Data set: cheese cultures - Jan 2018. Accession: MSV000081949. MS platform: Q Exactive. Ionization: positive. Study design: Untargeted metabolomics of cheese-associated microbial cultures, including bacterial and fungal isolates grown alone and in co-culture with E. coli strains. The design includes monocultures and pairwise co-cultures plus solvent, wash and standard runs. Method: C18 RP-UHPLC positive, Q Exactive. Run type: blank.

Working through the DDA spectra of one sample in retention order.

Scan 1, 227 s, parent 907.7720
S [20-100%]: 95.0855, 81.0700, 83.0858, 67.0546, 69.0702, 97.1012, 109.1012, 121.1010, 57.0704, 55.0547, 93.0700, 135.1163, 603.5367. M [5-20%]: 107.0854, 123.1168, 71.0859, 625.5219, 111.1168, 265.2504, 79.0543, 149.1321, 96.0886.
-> Ion formula probably C57H104NaO6+.
Fragment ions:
  625.5219 C41H69O4+
  603.5367 C39H71O4+
  265.2504 C16H34NaO+
  149.1321 C11H17+
  135.1163 C10H15+
  123.1168 C9H15+
  121.1010 C9H13+
  111.1168 C8H15+
  109.1012 C8H13+
  107.0854 C8H11+
  97.1012 C7H13+
  95.0855 C7H11+
  93.0700 C7H9+
  83.0858 C6H11+
  81.0700 C6H9+
  79.0543 C6H7+
  71.0859 C5H11+
  69.0702 C5H9+
  67.0546 C5H7+
  57.0704 C4H9+
  55.0547 C4H7+

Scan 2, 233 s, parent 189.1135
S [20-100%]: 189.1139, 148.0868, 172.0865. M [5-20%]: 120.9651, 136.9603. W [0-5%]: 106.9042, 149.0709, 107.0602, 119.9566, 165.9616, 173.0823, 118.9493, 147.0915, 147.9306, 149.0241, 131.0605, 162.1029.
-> The ion is C10H13N4+.
Fragment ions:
  189.1139 precursor
  173.0823 C9H9N4+
  172.0865 C10H10N3+
  162.1029 C9H12N3+
  148.0868 C8H10N3+
  147.0915 C9H11N2+
  131.0605 C8H7N2+
  107.0602 C6H7N2+

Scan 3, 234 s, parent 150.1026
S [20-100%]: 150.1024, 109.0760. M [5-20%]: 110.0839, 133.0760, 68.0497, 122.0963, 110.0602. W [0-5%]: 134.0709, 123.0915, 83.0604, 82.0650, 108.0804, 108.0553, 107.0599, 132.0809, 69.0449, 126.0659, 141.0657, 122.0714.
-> The ion is C8H12N3+.
Fragment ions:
  150.1024 precursor
  134.0709 C7H8N3+
  133.0760 C8H9N2+
  123.0915 C7H11N2+
  109.0760 C6H9N2+
  108.0804 C7H10N+
  108.0553 C5H6N3+
  107.0599 C6H7N2+
  83.0604 C4H7N2+
  82.0650 C5H8N+
  69.0449 C3H5N2+
  68.0497 C4H6N+

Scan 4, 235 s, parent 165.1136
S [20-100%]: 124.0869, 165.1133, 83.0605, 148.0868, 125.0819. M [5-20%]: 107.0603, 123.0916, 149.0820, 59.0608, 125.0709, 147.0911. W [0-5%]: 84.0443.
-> The ion is C8H13N4+.
Fragment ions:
  165.1133 precursor
  149.0820 C7H9N4+
  148.0868 C8H10N3+
  125.0819 C5H9N4+
  124.0869 C6H10N3+
  123.0916 C7H11N2+
  107.0603 C6H7N2+
  83.0605 C4H7N2+
  59.0608 C2H7N2+

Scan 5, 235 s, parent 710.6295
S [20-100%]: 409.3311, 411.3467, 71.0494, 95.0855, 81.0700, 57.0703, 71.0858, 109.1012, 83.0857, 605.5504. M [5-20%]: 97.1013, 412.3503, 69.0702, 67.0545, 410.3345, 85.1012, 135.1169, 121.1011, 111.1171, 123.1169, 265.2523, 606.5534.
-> Ion formula probably C43H84NO6+.
Fragment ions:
  605.5504 C39H73O4+
  411.3467 C25H47O4+
  409.3311 C25H45O4+
  265.2523 C18H33O+
  135.1169 C10H15+
  123.1169 C9H15+
  121.1011 C9H13+
  111.1171 C8H15+
  109.1012 C8H13+
  97.1013 C7H13+
  95.0855 C7H11+
  85.1012 C6H13+
  83.0857 C6H11+
  81.0700 C6H9+
  71.0858 C5H11+
  71.0494 C4H7O+
  69.0702 C5H9+
  67.0545 C5H7+
  57.0703 C4H9+

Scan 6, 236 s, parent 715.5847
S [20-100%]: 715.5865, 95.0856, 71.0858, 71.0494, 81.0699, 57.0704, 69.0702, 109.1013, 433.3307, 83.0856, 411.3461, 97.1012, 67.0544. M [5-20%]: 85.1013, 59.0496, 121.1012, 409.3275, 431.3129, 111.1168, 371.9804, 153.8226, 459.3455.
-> Ion C43H80NaO6+, likely [M+Na]+ of C43H80O6; structure open. Class: Glycerolipids.
Fragment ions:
  715.5865 precursor
  459.3455 C27H48NaO4+
  431.3129 C25H44NaO4+
  409.3275 C23H46NaO4+
  121.1012 C9H13+
  111.1168 C8H15+
  109.1013 C8H13+
  97.1012 C7H13+
  95.0856 C7H11+
  85.1013 C6H13+
  83.0856 C6H11+
  81.0699 C6H9+
  71.0858 C5H11+
  71.0494 C4H7O+
  69.0702 C5H9+
  67.0544 C5H7+
  59.0496 C3H7O+
  57.0704 C4H9+

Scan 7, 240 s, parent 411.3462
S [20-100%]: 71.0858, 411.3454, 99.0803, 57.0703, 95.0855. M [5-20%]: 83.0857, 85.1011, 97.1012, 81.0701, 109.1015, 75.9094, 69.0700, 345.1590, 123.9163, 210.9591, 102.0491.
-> Ion C25H47O4+, likely [M+H-H2O]+ of C25H48O5; structure open. Class: Glycerolipids.
Fragment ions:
  411.3454 precursor
  109.1015 C8H13+
  99.0803 C6H11O+
  97.1012 C7H13+
  95.0855 C7H11+
  85.1011 C6H13+
  83.0857 C6H11+
  81.0701 C6H9+
  71.0858 C5H11+
  69.0700 C5H9+
  57.0703 C4H9+

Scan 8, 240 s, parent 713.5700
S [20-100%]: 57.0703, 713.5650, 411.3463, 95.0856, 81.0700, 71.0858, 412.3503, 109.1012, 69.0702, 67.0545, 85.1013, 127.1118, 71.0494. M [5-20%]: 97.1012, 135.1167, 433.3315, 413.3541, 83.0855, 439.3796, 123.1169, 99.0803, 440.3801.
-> Ion C43H78NaO6+, likely [M+Na]+ of C43H78O6; structure open. Class: Glycerolipids.
Fragment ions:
  713.5650 precursor
  439.3796 C27H51O4+
  433.3315 C27H45O4+
  135.1167 C10H15+
  127.1118 C8H15O+
  123.1169 C9H15+
  109.1012 C8H13+
  99.0803 C6H11O+
  97.1012 C7H13+
  95.0856 C7H11+
  85.1013 C6H13+
  83.0855 C6H11+
  81.0700 C6H9+
  71.0858 C5H11+
  71.0494 C4H7O+
  69.0702 C5H9+
  67.0545 C5H7+
  57.0703 C4H9+

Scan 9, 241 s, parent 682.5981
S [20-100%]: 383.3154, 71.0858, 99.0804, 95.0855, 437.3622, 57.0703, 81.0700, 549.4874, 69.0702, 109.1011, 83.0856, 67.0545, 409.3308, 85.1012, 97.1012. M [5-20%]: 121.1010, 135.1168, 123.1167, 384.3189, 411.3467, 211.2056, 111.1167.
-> triacylglycerol; TG 38:1; C41H76O6; [M+NH4]+.
Fragment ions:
  549.4874 C35H65O4+
  437.3622 C27H49O4+
  411.3467 C25H47O4+
  409.3308 C25H45O4+
  383.3154 C23H43O4+
  211.2056 C14H27O+
  135.1168 C10H15+
  123.1167 C9H15+
  121.1010 C9H13+
  111.1167 C8H15+
  109.1011 C8H13+
  99.0804 C6H11O+
  97.1012 C7H13+
  95.0855 C7H11+
  85.1012 C6H13+
  83.0856 C6H11+
  81.0700 C6H9+
  71.0858 C5H11+
  69.0702 C5H9+
  67.0545 C5H7+
  57.0703 C4H9+

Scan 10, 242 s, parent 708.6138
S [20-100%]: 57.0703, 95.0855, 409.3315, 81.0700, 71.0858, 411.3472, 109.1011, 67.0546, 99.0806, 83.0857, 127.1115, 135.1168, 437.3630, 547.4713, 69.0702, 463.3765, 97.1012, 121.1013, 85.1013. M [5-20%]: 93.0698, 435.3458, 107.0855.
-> triacylglycerol; TG 40:2; C43H78O6; [M+NH4]+. Sum composition; the individual chains are not resolved.
Fragment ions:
  547.4713 C35H63O4+
  463.3765 C29H51O4+
  437.3630 C27H49O4+
  435.3458 C27H47O4+
  411.3472 C25H47O4+
  409.3315 C25H45O4+
  135.1168 C10H15+
  127.1115 C8H15O+
  121.1013 C9H13+
  109.1011 C8H13+
  107.0855 C8H11+
  99.0806 C6H11O+
  97.1012 C7H13+
  95.0855 C7H11+
  93.0698 C7H9+
  85.1013 C6H13+
  83.0857 C6H11+
  81.0700 C6H9+
  71.0858 C5H11+
  69.0702 C5H9+
  67.0546 C5H7+
  57.0703 C4H9+

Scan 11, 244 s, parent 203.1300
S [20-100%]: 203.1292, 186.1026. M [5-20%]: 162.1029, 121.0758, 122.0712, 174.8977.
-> The ion is C11H15N4+.
Fragment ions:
  203.1292 precursor
  186.1026 C11H12N3+
  162.1029 C9H12N3+
  122.0712 C6H8N3+
  121.0758 C7H9N2+

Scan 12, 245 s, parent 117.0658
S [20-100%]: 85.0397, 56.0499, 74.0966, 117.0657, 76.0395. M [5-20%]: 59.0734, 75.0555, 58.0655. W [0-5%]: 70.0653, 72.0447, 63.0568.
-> The ion is C4H9N2O2+.
Fragment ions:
  117.0657 precursor
  85.0397 C3H5N2O+
  76.0395 C2H6NO2+
  75.0555 C2H7N2O+
  58.0655 C3H8N+
  56.0499 C3H6N+
